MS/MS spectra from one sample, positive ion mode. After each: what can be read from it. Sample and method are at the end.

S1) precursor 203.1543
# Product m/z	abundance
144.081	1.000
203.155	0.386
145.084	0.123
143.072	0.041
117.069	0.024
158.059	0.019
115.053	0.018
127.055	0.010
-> The ion is C13H19N2+. RT 1.4 min.
Chance of each structure for C13H19N2 [M]+: N,N,N-trimethyltryptamine, C[N+](C)(C)CCc1c[nH]c2ccccc12 (0.30); none of these (0.70)
Fragment ions: 203.155: C13H19N2+ precursor; 144.081: C10H10N+ (loss of C3H9N)

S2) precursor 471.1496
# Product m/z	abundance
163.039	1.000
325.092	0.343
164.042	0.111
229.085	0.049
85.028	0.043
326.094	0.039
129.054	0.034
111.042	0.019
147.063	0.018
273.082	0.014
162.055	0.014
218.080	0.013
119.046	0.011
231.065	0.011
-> C21H27O12+; most likely C21H26O12 as [M+H]+. No structure assigned. RT 1.4 min.
Chance of each structure for C21H26O12 [M+H]+: CC1OC(OCC2OC(Oc3ccc4ccc(=O)oc4c3)C(O)C(O)C2O)C(O)C(O)C1O (0.43); CC1OC(OC2C(Oc3ccc4ccc(=O)oc4c3)OC(CO)C(O)C2O)C(O)C(O)C1O (0.06); none of these (0.51)
Fragment ions: 325.092: C15H17O8+; 229.085: C14H13O3+; 163.039: C9H7O3+; 85.028: C4H5O2+

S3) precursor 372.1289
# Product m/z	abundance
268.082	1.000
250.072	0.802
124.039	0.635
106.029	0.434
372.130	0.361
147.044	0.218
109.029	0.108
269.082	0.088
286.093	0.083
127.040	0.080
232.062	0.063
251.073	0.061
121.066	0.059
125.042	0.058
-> C16H22NO9+; most likely C16H21NO9 as [M+H]+. No structure assigned. RT 1.6 min.
Chance of each structure for C16H21NO9 [M+H]+: CC(C)(OC1OC(COC(=O)c2cccnc2)C(O)C(O)C1O)C(=O)O (in silico) (0.13); none of these (0.87)
Fragment ions: 372.130: C16H22NO9+ precursor; 286.093: C12H16NO7+ (loss of C4H6O2); 268.082: C12H14NO6+; 250.072: C12H12NO5+; 147.044: C9H7O2+; 127.040: C6H7O3+; 124.039: C6H6NO2+; 121.066: C8H9O+; 109.029: C6H5O2+; 106.029: C6H4NO+

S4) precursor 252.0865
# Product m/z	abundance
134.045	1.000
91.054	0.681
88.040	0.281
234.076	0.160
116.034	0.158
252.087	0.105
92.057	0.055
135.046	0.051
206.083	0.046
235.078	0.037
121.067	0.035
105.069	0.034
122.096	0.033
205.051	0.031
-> Formula C12H13NO5, ion [M+H]+. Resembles Phenylacetylaspartic acid (O=C(O)CC(NC(=O)Cc1ccccc1)C(=O)O) but not peak for peak; possibly an isomer. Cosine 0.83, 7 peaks. RT 1.6 min.
Fragment ions: 252.087: C12H14NO5+ precursor; 234.076: C12H12NO4+ (loss of H2O); 134.045: C4H8NO4+; 116.034: C4H6NO3+; 91.054: C7H7+; 88.040: C3H6NO2+

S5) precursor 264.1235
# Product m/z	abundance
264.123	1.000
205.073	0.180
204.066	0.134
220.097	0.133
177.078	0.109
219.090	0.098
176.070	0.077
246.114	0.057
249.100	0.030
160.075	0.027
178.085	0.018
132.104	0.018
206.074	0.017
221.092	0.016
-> C14H18NO4+; most likely C14H17NO4 as [M+H]+. No structure assigned. RT 1.6 min.
Fragment ions: 264.123: C14H18NO4+ precursor; 249.100: C13H15NO4+•; 220.097: C12H14NO3+ (loss of C2H4O); 219.090: C12H13NO3+•; 205.073: C11H11NO3+•; 204.066: C11H10NO3+ (loss of C3H8O); 177.078: C10H11NO2+•; 176.070: C10H10NO2+ (loss of C4H8O2); 160.075: C10H10NO+

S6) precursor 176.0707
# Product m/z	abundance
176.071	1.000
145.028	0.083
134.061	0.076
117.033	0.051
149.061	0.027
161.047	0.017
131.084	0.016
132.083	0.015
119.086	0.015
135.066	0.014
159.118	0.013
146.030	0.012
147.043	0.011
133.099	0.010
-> C10H10NO2+; most likely C10H9NO2 as [M+H]+. No structure assigned. RT 1.7 min.
Fragment ions: 176.071: C10H10NO2+ precursor; 161.047: C9H7NO2+•; 147.043: C9H7O2+ (loss of CH3N); 145.028: C9H5O2+ (loss of CH5N); 134.061: C8H8NO+ (loss of C2H2O); 117.033: C8H5O+ (loss of C2H5NO)

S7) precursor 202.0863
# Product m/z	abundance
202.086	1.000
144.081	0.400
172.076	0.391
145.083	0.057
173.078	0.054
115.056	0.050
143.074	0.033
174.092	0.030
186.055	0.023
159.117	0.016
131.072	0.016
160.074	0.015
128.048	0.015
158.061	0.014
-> The ion is C12H12NO2+. RT 1.7 min.
Fragment ions: 202.086: C12H12NO2+ precursor; 186.055: C11H8NO2+ (loss of CH4); 174.092: C11H12NO+ (loss of CO); 172.076: C11H10NO+ (loss of CH2O); 144.081: C10H10N+ (loss of C2H2O2)

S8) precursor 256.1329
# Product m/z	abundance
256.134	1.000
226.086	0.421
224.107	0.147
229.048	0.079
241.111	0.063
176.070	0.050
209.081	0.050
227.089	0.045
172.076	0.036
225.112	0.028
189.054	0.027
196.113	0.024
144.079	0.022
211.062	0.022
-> The ion is C16H18NO2+. RT 1.8 min.
Chance of each structure for C16H17NO2 [M+H]+: N-Methylschinifoline, C=C(C)C=Cc1c(OC)c2ccccc2n(C)c1=O (0.13); none of these (0.87)
Fragment ions: 256.134: C16H18NO2+ precursor; 241.111: C15H15NO2+•; 226.086: C14H12NO2+ (loss of C2H6); 224.107: C15H14NO+ (loss of CH4O); 176.070: C10H10NO2+ (loss of C6H8); 172.076: C11H10NO+ (loss of C5H8O)

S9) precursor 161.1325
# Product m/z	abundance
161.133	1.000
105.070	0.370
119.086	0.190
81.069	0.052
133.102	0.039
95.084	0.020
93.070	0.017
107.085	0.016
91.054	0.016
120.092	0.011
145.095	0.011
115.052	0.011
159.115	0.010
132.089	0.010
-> The ion is C12H17+. RT 1.8 min.
Chance of each structure for C12H18O [M+H-H2O]+: 1-ethenyl-2-methyl-5-prop-1-en-2-ylcyclohex-2-en-1-ol, C=CC1(O)CC(C(=C)C)CC=C1C (0.03); CC1(C)C2CC=C(C3(O)CC3)C1C2 (0.03); 3-(6,6-dimethyl-2-bicyclo[3.1.1]hept-2-enyl)prop-2-en-1-ol, CC1(C)C2CC=C(C=CCO)C1C2 (0.03); 4,7-dimethyl-2,3,4,4a,5,6-hexahydronaphthalen-2-ol, CC1=CC2=CC(O)CC(C)C2CC1 (0.03); none of these (0.88)
Fragment ions: 161.133: C12H17+ precursor; 133.102: C10H13+ (loss of C2H4); 119.086: C9H11+ (loss of C3H6); 107.085: C8H11+ (loss of C4H6); 105.070: C8H9+ (loss of C4H8); 93.070: C7H9+ (loss of C5H8); 91.054: C7H7+ (loss of C5H10); 81.069: C6H9+ (loss of C6H8)

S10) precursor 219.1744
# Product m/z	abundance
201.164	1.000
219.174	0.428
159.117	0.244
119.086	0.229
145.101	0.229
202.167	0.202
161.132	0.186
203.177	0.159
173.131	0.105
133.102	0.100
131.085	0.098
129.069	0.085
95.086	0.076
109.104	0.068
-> The ion is C15H23O+. RT 1.9 min.
Fragment ions: 219.174: C15H23O+ precursor; 201.164: C15H21+ (loss of H2O); 161.132: C12H17+ (loss of C3H6O); 159.117: C12H15+ (loss of C3H8O); 145.101: C11H13+ (loss of C4H10O); 131.085: C10H11+ (loss of C5H12O); 119.086: C9H11+; 95.086: C7H11+

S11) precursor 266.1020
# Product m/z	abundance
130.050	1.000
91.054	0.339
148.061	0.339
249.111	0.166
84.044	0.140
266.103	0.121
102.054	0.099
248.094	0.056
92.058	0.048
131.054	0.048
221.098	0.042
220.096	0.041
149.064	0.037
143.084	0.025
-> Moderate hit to N-Phenylacetylglutamic acid, O=C(O)CCC(NC(=O)Cc1ccccc1)C(=O)O; C13H15NO5 as [M+H]+. The formula is firmer than the structure. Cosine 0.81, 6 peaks. RT 1.9 min.
Fragment ions: 266.103: C13H16NO5+ precursor; 148.061: C5H10NO4+; 130.050: C5H8NO3+; 102.054: C4H8NO2+; 91.054: C7H7+; 84.044: C4H6NO+

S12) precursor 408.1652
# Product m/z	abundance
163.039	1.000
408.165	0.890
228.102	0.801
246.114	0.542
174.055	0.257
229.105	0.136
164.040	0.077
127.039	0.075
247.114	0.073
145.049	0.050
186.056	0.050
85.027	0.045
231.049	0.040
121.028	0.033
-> C20H26NO8+; most likely C20H25NO8 as [M+H]+. No structure assigned. RT 1.9 min.
Fragment ions: 408.165: C20H26NO8+ precursor; 246.114: C14H16NO3+; 228.102: C14H14NO2+; 174.055: C10H8NO2+; 163.039: C9H7O3+; 145.049: C6H9O4+; 127.039: C6H7O3+

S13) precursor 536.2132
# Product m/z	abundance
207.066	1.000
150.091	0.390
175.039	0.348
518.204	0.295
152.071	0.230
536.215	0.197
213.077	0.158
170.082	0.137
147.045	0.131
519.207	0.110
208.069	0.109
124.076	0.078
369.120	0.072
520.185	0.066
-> C26H34NO11+; most likely C26H33NO11 as [M+H]+. No structure assigned. RT 2.0 min.
Chance of each structure for C26H33NO11 [M+H]+: CNCC(O)c1ccc(OC2OC(COC(=O)C=Cc3cc(OC)c(O)c(OC)c3)C(O)C(O)C2O)cc1 (in silico) (0.14); none of these (0.86)
Fragment ions: 536.215: C26H34NO11+ precursor; 518.204: C26H32NO10+ (loss of H2O); 369.120: C17H21O9+; 213.077: C10H13O5+; 207.066: C11H11O4+; 175.039: C10H7O3+; 170.082: C8H12NO3+; 152.071: C8H10NO2+; 150.091: C9H12NO+; 147.045: C9H7O2+; 124.076: C7H10NO+

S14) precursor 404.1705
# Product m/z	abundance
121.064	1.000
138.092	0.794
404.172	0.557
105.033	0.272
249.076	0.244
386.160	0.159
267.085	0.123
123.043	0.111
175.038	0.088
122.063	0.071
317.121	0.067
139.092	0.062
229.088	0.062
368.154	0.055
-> C21H26NO7+; most likely C21H25NO7 as [M+H]+. No structure assigned. RT 2.1 min.
Chance of each structure for C21H25NO7 [M+H]+: NCCc1ccc(OC2OC(COC(=O)c3ccccc3)C(O)C(O)C2O)cc1 (in silico) (0.17); none of these (0.83)
Fragment ions: 404.172: C21H26NO7+ precursor; 386.160: C21H24NO6+ (loss of H2O); 267.085: C13H15O6+; 249.076: C13H13O5+; 138.092: C8H12NO+; 123.043: C7H7O2+; 121.064: C8H9O+; 105.033: C7H5O+

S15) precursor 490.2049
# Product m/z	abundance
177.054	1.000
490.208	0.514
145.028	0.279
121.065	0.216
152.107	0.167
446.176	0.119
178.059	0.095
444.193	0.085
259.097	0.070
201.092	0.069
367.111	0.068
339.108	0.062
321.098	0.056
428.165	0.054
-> C25H32NO9+; most likely C25H31NO9 as [M+H]+. No structure assigned. RT 2.2 min.
Chance of each structure for C25H31NO9 [M+H]+: CNCCc1ccc(OC2OC(COC(=O)C=Cc3ccc(O)c(OC)c3)C(O)C(O)C2O)cc1 (in silico) (0.23); none of these (0.77)
Fragment ions: 490.208: C25H32NO9+ precursor; 339.108: C16H19O8+; 321.098: C16H17O7+; 259.097: C15H15O4+; 177.054: C10H9O3+; 152.107: C9H14NO+; 145.028: C9H5O2+; 121.065: C8H9O+

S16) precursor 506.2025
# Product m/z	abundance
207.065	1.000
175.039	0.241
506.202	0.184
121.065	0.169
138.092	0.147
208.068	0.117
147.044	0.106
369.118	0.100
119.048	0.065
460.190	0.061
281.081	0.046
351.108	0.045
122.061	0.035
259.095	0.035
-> C25H32NO10+; most likely C25H31NO10 as [M+H]+. No structure assigned. RT 2.2 min.
Chance of each structure for C25H31NO10 [M+H]+: COc1cc(C=CC(=O)OCC2OC(Oc3ccc(CCN)cc3)C(O)C(O)C2O)cc(OC)c1O (in silico) (0.19); none of these (0.81)
Fragment ions: 506.202: C25H32NO10+ precursor; 369.118: C17H21O9+; 351.108: C17H19O8+; 281.081: C17H13O4+; 207.065: C11H11O4+; 175.039: C10H7O3+; 147.044: C9H7O2+; 138.092: C8H12NO+; 121.065: C8H9O+; 119.048: C8H7O+

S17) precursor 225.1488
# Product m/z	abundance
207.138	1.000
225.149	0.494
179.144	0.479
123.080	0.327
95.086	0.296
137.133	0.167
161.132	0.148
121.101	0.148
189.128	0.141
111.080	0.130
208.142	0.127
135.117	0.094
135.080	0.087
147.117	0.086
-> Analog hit: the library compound | CC(C(=O)O)=C1CCC2(C)CCC(O)C(C)C2C1=O | [M+H]+ | delta -42.0106 | -C2H2O. 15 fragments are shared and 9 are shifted. Ion C13H21O3+, neutral C13H20O3. The formula is firmer than the structure. RT 2.2 min.
Fragment ions: 225.149: C13H21O3+ precursor; 207.138: C13H19O2+ (loss of H2O); 189.128: C13H17O+ (loss of 2 H2O); 179.144: C12H19O+ (loss of CH2O2); 161.132: C12H17+ (loss of CH2O2 + H2O); 147.117: C11H15+ (loss of C2H6O3); 135.117: C10H15+ (loss of C3H6O3); 123.080: C8H11O+; 121.101: C9H13+; 111.080: C7H11O+; 95.086: C7H11+

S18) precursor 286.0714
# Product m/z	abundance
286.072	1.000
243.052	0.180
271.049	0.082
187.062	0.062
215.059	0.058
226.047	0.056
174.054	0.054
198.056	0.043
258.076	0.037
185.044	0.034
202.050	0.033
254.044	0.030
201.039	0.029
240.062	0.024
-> C15H12NO5+; most likely C15H11NO5 as [M+H]+. No structure assigned. RT 2.3 min.
Chance of each structure for C15H11NO5 [M+H]+: COC1=CC(=O)c2c(c(O)c3cc(C)[nH]cc-3c2=O)C1=O (0.19); 1-(7-methoxy-4-methyl-2-oxochromen-6-yl)pyrrole-2,5-dione, COc1cc2oc(=O)cc(C)c2cc1N1C(=O)C=CC1=O (0.04); COc1cccc2[nH]cc(C3=C(O)C(=O)C=C(O)C3=O)c12 (0.04); none of these (0.73)
Fragment ions: 286.072: C15H12NO5+ precursor; 271.049: C14H9NO5+•; 258.076: C14H12NO4+ (loss of CO); 254.044: C14H8NO4+ (loss of CH4O); 243.052: C13H9NO4+•; 215.059: C12H9NO3+•; 202.050: C11H8NO3+ (loss of C4H4O2); 198.056: C12H8NO2+ (loss of C3H4O3); 174.054: C10H8NO2+

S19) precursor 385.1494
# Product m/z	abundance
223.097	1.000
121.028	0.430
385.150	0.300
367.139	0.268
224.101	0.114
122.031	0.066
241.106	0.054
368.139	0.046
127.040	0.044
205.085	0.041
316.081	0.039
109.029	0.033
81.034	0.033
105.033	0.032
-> The ion is C18H25O9+. RT 2.5 min.
Fragment ions: 385.150: C18H25O9+ precursor; 367.139: C18H23O8+ (loss of H2O); 241.106: C12H17O5+; 223.097: C12H15O4+; 127.040: C6H7O3+; 121.028: C7H5O2+

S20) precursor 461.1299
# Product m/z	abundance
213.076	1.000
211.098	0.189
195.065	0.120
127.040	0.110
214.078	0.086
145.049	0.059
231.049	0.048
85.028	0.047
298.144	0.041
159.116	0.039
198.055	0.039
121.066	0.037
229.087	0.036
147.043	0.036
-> C19H25O13+; most likely C19H24O13 as [M+H]+. No structure assigned. RT 2.5 min.
Fragment ions: 231.049: C9H11O7+; 213.076: C10H13O5+; 195.065: C10H11O4+; 145.049: C6H9O4+; 127.040: C6H7O3+; 85.028: C4H5O2+

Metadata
Organism: Citrus sinensis
Instrument: maXis 4G
Preparation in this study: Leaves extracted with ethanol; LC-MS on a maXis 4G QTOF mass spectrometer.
Extract: ethanol
Method: maXis 4G LC-MS
Material: leaf
Study: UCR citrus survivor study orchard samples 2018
